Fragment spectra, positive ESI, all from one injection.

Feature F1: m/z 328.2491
{"data": [[81.0699, 34], [95.0857, 46], [98.0967, 31], [99.0807, 57], [123.0805, 50], [135.1167, 34, "C10H15+"], [140.1068, 300, "C8H14NO+"], [141.0908, 53], [158.1175, 1000, "C8H16NO2+"], [176.1279, 502, "C8H18NO3+"], [310.2377, 122, "C18H32NO3+ (H2O lost)"], [328.2483, 414, "C18H34NO4+ (precursor)"]]}
Best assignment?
Level 3: C18H33NO4 | [M+H]+ | C1(=O)CC(O)C(CC(C)C)NC(=O)CCCCCCCC(C)O1 or isomer. Eluted at 7.9 min.

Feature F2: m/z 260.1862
{"data": [[81.0700, 49, "C6H9+"], [105.0701, 35], [123.1169, 57, "C9H15+"], [147.1169, 293, "C11H15+"], [157.1012, 40], [165.1274, 178, "C11H17O+ (C2H9NO3 lost)"], [175.1116, 82, "C12H15O+ (CH11NO3 lost)"], [193.1222, 113, "C12H17O2+ (CH9NO2 lost)"], [211.1325, 48, "C12H19O3+ (CH7NO lost)"], [225.1486, 35], [229.1436, 1000, "C12H21O4+ (CH5N lost)"], [243.1592, 124, "C13H23O4+ (NH3 lost)"]]}
Which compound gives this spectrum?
Ion formula C13H26NO4+; adduct and structure open. Eluted at 7.8 min.

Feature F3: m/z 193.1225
{"data": [[67.0543, 84, "C5H7+"], [79.0544, 52, "C6H7+"], [81.0700, 110, "C6H9+"], [91.0544, 131, "C7H7+"], [93.0701, 88, "C7H9+"], [95.0493, 73, "C6H7O+ (C6H10O lost)"], [95.0857, 50, "C7H11+ (C5H6O2 lost)"], [97.0651, 93, "C6H9O+ (C6H8O lost)"], [105.0702, 145, "C8H9+ (C4H8O2 lost)"], [107.0858, 85, "C8H11+ (C4H6O2 lost)"], [109.0650, 117, "C7H9O+ (C5H8O lost)"], [119.0856, 208, "C9H11+ (C3H6O2 lost)"], [121.1012, 41], [123.0806, 61], [129.0204, 80], [129.0698, 64, "C10H9+ (C2H8O2 lost)"], [131.0856, 55, "C10H11+ (C2H6O2 lost)"], [133.1011, 253, "C10H13+ (C2H4O2 lost)"], [135.0802, 75, "C9H11O+ (C3H6O lost)"], [147.0808, 49, "C10H11O+ (C2H6O lost)"], [147.1168, 684, "C11H15+ (CH2O2 lost)"], [149.0960, 109, "C10H13O+ (C2H4O lost)"], [151.0756, 45, "C9H11O2+ (C3H6 lost)"], [151.1118, 124, "C10H15O+ (C2H2O lost)"], [157.1012, 323, "C12H13+ (2 H2O lost)"], [165.1273, 272, "C11H17O+ (CO lost)"], [175.1116, 740, "C12H15O+ (H2O lost)"], [193.1221, 1000, "C12H17O2+ (precursor)"]]}
Which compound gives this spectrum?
Ion formula C12H17O2+; adduct and structure open. Eluted at 7.9 min.

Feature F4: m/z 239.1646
{"data": [[67.0543, 46, "C5H7+"], [71.0492, 51, "C4H7O+"], [81.0700, 72, "C6H9+"], [93.0701, 52, "C7H9+"], [95.0858, 82, "C7H11+"], [97.0651, 57, "C6H9O+"], [105.0701, 41, "C8H9+"], [107.0859, 57, "C8H11+"], [109.0651, 49, "C7H9O+"], [109.1014, 188, "C8H13+"], [111.0807, 42, "C7H11O+"], [119.0857, 67, "C9H11+"], [121.1013, 84], [123.0806, 159], [123.1169, 41, "C9H15+"], [125.0598, 46, "C7H9O2+"], [133.1011, 59, "C10H13+"], [135.1168, 50, "C10H15+"], [137.0960, 58], [145.1012, 43, "C11H13+ (C3H10O3 lost)"], [161.1324, 97, "C12H17+ (C2H6O3 lost)"], [179.1068, 46, "C11H15O2+ (C3H8O lost)"], [179.1429, 74, "C12H19O+ (C2H4O2 lost)"], [185.1322, 47, "C14H17+ (3 H2O lost)"], [197.1533, 95, "C12H21O2+ (C2H2O lost)"], [207.1379, 111, "C13H19O2+ (CH4O lost)"], [211.1691, 176, "C13H23O2+ (CO lost)"], [239.1642, 1000, "C14H23O3+ (precursor)"]]}
What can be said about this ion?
Ion formula C14H23O3+; adduct and structure open. Eluted at 7.9 min.

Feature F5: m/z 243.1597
{"data": [[67.0543, 41, "C5H7+"], [69.0698, 40], [81.0700, 134, "C6H9+"], [91.0545, 50, "C7H7+"], [93.0701, 33], [95.0858, 49, "C7H11+"], [97.0651, 88, "C6H9O+"], [105.0702, 87, "C8H9+"], [107.0858, 50, "C8H11+"], [109.0650, 40], [119.0857, 77, "C9H11+"], [121.1013, 70], [123.0805, 34], [123.1169, 120, "C9H15+"], [133.1012, 48, "C10H13+"], [147.1169, 561, "C11H15+ (C2H8O4 lost)"], [151.1118, 83, "C10H15O+ (C3H8O3 lost)"], [157.1012, 90, "C12H13+ (CH10O4 lost)"], [165.1274, 352, "C11H17O+ (C2H6O3 lost)"], [175.1116, 180, "C12H15O+ (CH8O3 lost)"], [183.1379, 224, "C11H19O2+ (C2H4O2 lost)"], [193.1221, 214, "C12H17O2+ (CH6O2 lost)"], [211.1326, 110, "C12H19O3+ (CH4O lost)"], [225.1483, 56, "C13H21O3+ (H2O lost)"], [229.1436, 1000, "C12H21O4+ (CH2 lost)"]]}
Annotation?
Ion formula C13H23O4+; adduct and structure open. Eluted at 7.9 min.

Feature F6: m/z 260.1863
{"data": [[81.0700, 59, "C6H9+"], [95.0858, 35], [97.0651, 45, "C6H9O+"], [105.0702, 39], [109.0651, 32], [119.0856, 35], [121.1012, 37], [123.0806, 33], [123.1170, 52, "C9H15+"], [147.1169, 294, "C11H15+"], [151.1118, 34], [157.1013, 39], [165.1274, 233, "C11H17O+ (C2H9NO3 lost)"], [175.1116, 86, "C12H15O+ (CH11NO3 lost)"], [183.1378, 99, "C11H19O2+ (C2H7NO2 lost)"], [193.1222, 192, "C12H17O2+ (CH9NO2 lost)"], [211.1328, 111, "C12H19O3+ (CH7NO lost)"], [225.1143, 33], [225.1486, 106, "C13H21O3+ (H2O + NH3 lost)"], [229.1436, 1000, "C12H21O4+ (CH5N lost)"], [243.1594, 159, "C13H23O4+ (NH3 lost)"]]}
Which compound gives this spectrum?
Ion formula C13H26NO4+; adduct and structure open. Eluted at 7.9 min.

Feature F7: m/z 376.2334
{"data": [[55.0545, 138, "C4H7+"], [69.0699, 137, "C5H9+"], [71.0492, 128, "C4H7O+"], [81.0701, 166, "C6H9+"], [85.0286, 141, "C4H5O2+"], [93.0702, 138, "C7H9+"], [95.0858, 291, "C7H11+"], [97.0651, 1000, "C6H9O+"], [99.0444, 855, "C5H7O2+"], [99.0809, 188, "C6H11O+"], [101.0601, 464, "C5H9O2+"], [107.0857, 177, "C8H11+"], [109.0651, 359, "C7H9O+"], [109.1015, 199, "C8H13+"], [111.0443, 319, "C6H7O2+"], [111.0807, 286, "C7H11O+"], [113.0599, 624, "C6H9O2+"], [115.0756, 424, "C6H11O2+"], [121.1014, 218], [123.0806, 525], [125.0598, 190, "C7H9O2+"], [125.0960, 159, "C8H13O+"], [127.0752, 178, "C7H11O2+"], [137.0960, 274], [139.0752, 180, "C8H11O2+"], [153.0911, 195, "C9H13O2+"], [157.0861, 312, "C8H13O3+"], [169.0859, 323, "C9H13O3+"]]}
Best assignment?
Likely formula C18H30O7 ([M+NH4]+, ion C18H34NO7+). Eluted at 7.9 min.

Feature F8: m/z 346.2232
{"data": [[69.0699, 194, "C5H9+"], [81.0700, 186, "C6H9+"], [91.0545, 285, "C7H7+"], [93.0702, 192, "C7H9+"], [95.0858, 344, "C7H11+"], [97.0651, 643, "C6H9O+"], [99.0444, 478, "C5H7O2+"], [101.0601, 393, "C5H9O2+"], [107.0859, 200, "C8H11+"], [109.0651, 288, "C7H9O+"], [109.1015, 205, "C8H13+"], [111.0443, 288, "C6H7O2+"], [111.0807, 323, "C7H11O+"], [113.0600, 805, "C6H9O2+"], [115.0756, 209, "C6H11O2+"], [121.1011, 196], [123.0806, 466], [125.0598, 229, "C7H9O2+"], [137.0959, 200], [149.0597, 254, "C9H9O2+"], [167.1069, 165, "C10H15O2+"], [169.0861, 275, "C9H13O3+"], [219.1382, 298, "C14H19O2+"], [237.1485, 353, "C14H21O3+"], [247.1331, 768, "C15H19O3+ (C2H13NO3 lost)"], [265.1434, 1000, "C15H21O4+ (C2H11NO2 lost)"], [279.1594, 848, "C16H23O4+ (CH9NO2 lost)"], [297.1707, 181, "C16H25O5+ (CH7NO lost)"]]}
Best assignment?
Ion formula C17H32NO6+; adduct and structure open. Eluted at 7.9 min.

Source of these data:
Listed for the study as a whole: environmental samples, Synechococcus
Acquired on: Q Exactive
Material: marine DOM extract only
Method: positive mode, Q Exactive, MS2 DDA
Data set: DOM LCMS Interlab Ring Trial - Lab 2
